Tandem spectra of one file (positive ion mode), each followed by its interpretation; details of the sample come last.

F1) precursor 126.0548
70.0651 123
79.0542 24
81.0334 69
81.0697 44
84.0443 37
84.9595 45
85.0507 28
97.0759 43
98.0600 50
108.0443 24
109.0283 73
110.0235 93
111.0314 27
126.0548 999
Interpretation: Ion formula C6H8NO2+; adduct and structure open. tR 30 s.

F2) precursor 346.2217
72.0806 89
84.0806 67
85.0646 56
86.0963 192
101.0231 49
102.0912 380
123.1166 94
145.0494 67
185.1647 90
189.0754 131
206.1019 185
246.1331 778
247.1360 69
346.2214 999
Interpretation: C17H32NO6+; most likely C17H31NO6 as [M+H]+. No structure assigned. tR 33 s.
Structure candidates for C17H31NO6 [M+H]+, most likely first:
  CC1(C)CC(O)CC(C)(C)N1CCOC(=O)CCC(=O)OCCO (in silico), p=0.16
  COC(=O)CC(OCCN1C(C)(C)CC(O)CC1(C)C)C(=O)OC, p=0.03
  other, p=0.81

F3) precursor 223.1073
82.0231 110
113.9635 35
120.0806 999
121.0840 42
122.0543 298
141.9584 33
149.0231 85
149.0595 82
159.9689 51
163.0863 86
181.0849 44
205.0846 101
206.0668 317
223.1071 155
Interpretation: C11H15N2O3+; most likely C11H14N2O3 as [M+H]+. No structure assigned. tR 34 s.

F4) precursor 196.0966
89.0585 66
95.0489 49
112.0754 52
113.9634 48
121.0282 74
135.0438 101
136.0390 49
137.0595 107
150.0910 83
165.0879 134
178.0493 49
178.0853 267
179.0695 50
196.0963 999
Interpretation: Ion formula C10H14NO3+; adduct and structure open. tR 35 s.
Structure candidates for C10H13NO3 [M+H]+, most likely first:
  Metyrosine, CC(N)(Cc1ccc(O)cc1)C(=O)O, p=0.26
  C=CC1CCN(C=C(C)C(=O)O)C1=O, p=0.05
  C=CN1CCC(C=C(C)C(=O)O)C1=O, p=0.04
  other, p=0.65

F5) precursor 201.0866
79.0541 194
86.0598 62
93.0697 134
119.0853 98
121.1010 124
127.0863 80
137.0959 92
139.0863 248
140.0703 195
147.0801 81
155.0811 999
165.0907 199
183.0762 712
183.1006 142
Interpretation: C8H13N2O4+; most likely C8H12N2O4 as [M+H]+. No structure assigned. tR 35 s.

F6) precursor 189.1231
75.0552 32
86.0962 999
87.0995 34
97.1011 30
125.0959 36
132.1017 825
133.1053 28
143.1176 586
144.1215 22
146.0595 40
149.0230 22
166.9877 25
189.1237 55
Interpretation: C8H17N2O3+; most likely C8H16N2O3 as [M+H]+. No structure assigned. Class: Carboxylic acids and derivatives. tR 36 s.
Structure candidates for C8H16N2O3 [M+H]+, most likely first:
  Gly-Ile, CCC(C)C(NC(=O)CN)C(=O)O, p=0.15
  Gly-Leu, CC(C)CC(NC(=O)CN)C(=O)O, p=0.12
  other, p=0.73

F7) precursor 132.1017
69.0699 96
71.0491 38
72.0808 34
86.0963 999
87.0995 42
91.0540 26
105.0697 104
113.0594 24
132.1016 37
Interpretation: Ion formula C6H14NO2+; adduct and structure open. Class: Carboxylic acids and derivatives. Co-elutes with F6, which gives this ion as a fragment: possibly formed in the source. tR 36 s.

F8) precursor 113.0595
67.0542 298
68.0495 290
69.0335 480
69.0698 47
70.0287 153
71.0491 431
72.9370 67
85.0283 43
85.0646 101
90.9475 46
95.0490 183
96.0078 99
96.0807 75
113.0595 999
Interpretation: Ion formula C6H9O2+; adduct and structure open. Possibly formed in the source. tR 36 s.

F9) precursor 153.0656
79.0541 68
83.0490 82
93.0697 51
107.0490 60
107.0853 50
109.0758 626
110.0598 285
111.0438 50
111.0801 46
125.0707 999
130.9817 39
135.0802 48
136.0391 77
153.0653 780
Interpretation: C7H9N2O2+; most likely C7H8N2O2 as [M+H]+. No structure assigned. tR 37 s.

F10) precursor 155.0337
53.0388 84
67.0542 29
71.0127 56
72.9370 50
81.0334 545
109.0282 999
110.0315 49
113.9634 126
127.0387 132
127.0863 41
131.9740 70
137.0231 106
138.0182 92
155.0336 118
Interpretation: C7H7O4+; most likely C7H6O4 as [M+H]+. No structure assigned. tR 38 s.

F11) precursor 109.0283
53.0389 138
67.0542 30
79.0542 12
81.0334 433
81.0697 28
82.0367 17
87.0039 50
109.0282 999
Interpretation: Ion formula C6H5O2+; adduct and structure open. tR 38 s.
Structure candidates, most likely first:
  1,4-benzoquinone, O=C1C=CC(=O)C=C1 as [M+H]+, p=0.27
  5-Hydroxymethyl-2-furancarboxaldehyde, O=Cc1ccc(CO)o1 as [M+H-H2O]+, p=0.10
  1,2-Benzoquinone, O=C1C=CC=CC1=O as [M+H]+, p=0.06
  other, p=0.57

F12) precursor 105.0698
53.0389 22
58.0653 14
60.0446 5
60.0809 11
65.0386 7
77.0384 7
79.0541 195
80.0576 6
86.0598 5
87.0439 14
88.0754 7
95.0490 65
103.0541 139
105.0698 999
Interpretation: Ion formula C8H9+; adduct and structure open. tR 41 s.
Structure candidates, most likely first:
  Styrene, C=Cc1ccccc1 as [M+H]+, p=0.30
  4-Ethylphenol, CCc1ccc(O)cc1 as [M+H-H2O]+, p=0.05
  2-Phenylethanol, OCCc1ccccc1 as [M+H-H2O]+, p=0.04
  other, p=0.61

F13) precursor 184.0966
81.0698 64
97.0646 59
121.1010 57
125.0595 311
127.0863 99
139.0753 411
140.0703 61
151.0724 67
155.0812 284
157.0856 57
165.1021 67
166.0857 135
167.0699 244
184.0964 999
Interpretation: Ion formula C9H14NO3+; adduct and structure open. tR 43 s.

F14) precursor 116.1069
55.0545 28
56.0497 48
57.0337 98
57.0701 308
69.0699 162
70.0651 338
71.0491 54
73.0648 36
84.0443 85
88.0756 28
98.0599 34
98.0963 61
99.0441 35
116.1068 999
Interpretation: Ion formula C6H14NO+; adduct and structure open. tR 43 s.

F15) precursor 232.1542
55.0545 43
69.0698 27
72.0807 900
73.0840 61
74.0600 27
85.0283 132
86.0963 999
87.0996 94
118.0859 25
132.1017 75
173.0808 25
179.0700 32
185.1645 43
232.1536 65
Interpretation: Ion formula C11H22NO4+; adduct and structure open. Class: Carboxylic acids and derivatives. tR 45 s.

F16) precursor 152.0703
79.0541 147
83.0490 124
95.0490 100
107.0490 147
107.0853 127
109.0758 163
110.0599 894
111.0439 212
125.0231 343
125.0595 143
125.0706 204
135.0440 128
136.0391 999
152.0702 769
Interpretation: Ion formula C8H10NO2+; adduct and structure open. tR 46 s.
Structure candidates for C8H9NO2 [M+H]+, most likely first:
  Acetaminophen, CC(=O)Nc1ccc(O)cc1, p=0.19
  1-(4-amino-2-hydroxyphenyl)ethanone, CC(=O)c1ccc(N)cc1O, p=0.05
  3-Acetamidophenol, CC(=O)Nc1cccc(O)c1, p=0.04
  other, p=0.72

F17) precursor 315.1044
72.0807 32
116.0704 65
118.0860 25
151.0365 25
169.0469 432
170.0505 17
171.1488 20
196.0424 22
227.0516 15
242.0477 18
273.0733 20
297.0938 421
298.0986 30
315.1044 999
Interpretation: Ion formula C12H20NaO8+; adduct and structure open. tR 48 s.

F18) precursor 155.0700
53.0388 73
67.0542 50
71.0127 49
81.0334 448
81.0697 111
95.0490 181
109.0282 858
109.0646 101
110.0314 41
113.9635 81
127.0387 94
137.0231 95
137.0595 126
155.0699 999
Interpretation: Ion formula C8H11O3+; adduct and structure open. tR 49 s.

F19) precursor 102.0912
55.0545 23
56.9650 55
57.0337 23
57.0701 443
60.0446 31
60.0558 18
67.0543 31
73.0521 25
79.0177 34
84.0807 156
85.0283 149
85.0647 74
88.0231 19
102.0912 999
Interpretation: Ion formula C5H12NO+; adduct and structure open. tR 49 s.

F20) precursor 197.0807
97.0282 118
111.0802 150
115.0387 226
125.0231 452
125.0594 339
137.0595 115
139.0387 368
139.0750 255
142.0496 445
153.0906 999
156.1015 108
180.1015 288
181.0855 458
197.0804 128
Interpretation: Ion formula C10H13O4+; adduct and structure open. tR 49 s.

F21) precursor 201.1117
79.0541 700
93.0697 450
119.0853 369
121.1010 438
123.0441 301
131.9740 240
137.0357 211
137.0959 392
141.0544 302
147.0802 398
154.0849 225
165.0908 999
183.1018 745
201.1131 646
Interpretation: Ion formula C10H17O4+; adduct and structure open. tR 53 s.

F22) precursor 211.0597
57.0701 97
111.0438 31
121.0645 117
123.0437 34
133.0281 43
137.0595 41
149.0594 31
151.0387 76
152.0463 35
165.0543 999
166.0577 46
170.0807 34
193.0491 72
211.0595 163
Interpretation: C10H11O5+; most likely C10H10O5 as [M+H]+. No structure assigned. tR 57 s.

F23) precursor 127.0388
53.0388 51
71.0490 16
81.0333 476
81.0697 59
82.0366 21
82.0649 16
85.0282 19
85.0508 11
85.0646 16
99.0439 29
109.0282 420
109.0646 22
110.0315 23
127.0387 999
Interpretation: Ion formula C6H7O3+; adduct and structure open. tR 59 s.

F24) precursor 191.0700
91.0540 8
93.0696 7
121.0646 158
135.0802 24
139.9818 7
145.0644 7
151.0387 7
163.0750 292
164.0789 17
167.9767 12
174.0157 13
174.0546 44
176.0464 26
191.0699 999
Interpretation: Ion formula C11H11O3+; adduct and structure open. tR 60 s.

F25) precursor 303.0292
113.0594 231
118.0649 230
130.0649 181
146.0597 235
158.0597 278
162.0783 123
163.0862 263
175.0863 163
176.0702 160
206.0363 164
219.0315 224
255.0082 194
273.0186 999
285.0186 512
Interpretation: C12H13Cl2N2O3+; most likely C12H12Cl2N2O3 as [M+H]+. No structure assigned. tR 60 s.

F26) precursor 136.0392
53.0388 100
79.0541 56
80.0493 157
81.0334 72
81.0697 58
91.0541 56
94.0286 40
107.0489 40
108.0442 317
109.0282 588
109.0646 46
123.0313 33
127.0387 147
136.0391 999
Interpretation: Ion formula C7H6NO2+; adduct and structure open. Possibly formed in the source. tR 62 s.

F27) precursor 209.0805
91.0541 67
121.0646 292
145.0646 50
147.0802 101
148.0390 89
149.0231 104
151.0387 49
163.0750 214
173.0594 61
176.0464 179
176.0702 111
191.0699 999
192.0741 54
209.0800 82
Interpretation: C11H13O4+; most likely C11H12O4 as [M+H]+. No structure assigned. tR 63 s.

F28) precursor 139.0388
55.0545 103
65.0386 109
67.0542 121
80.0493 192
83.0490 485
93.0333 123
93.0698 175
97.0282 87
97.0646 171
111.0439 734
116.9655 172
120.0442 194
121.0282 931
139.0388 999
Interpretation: Ion formula C7H7O3+; adduct and structure open. tR 63 s.

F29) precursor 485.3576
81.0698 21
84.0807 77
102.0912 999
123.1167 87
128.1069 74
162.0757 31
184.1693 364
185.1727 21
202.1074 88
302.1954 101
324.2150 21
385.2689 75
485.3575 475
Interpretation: C26H49N2O6+; most likely C26H48N2O6 as [M+H]+. No structure assigned. Class: Piperidines. tR 64 s.
Structure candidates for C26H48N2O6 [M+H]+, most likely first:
  CC1(C)CC(OC(=O)CCC(=O)OC2CC(C)(C)N(CCO)C(C)(C)C2)CC(C)(C)N1CCO, p=0.49
  CCON1C(C)(C)CC(OC(=O)CCC(=O)OC2CC(C)(C)N(OCC)C(C)(C)C2)CC1(C)C, p=0.05
  other, p=0.46

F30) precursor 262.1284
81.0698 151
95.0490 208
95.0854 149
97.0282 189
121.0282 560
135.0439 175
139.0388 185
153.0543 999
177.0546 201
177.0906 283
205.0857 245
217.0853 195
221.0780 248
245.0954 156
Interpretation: C11H20NO6+; most likely C11H16O6 as [M+NH4]+. No structure assigned. tR 67 s.

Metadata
Instrument: Q Exactive
This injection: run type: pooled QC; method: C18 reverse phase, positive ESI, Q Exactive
Title: Chemical and Genetic Fungal Diversity
Repository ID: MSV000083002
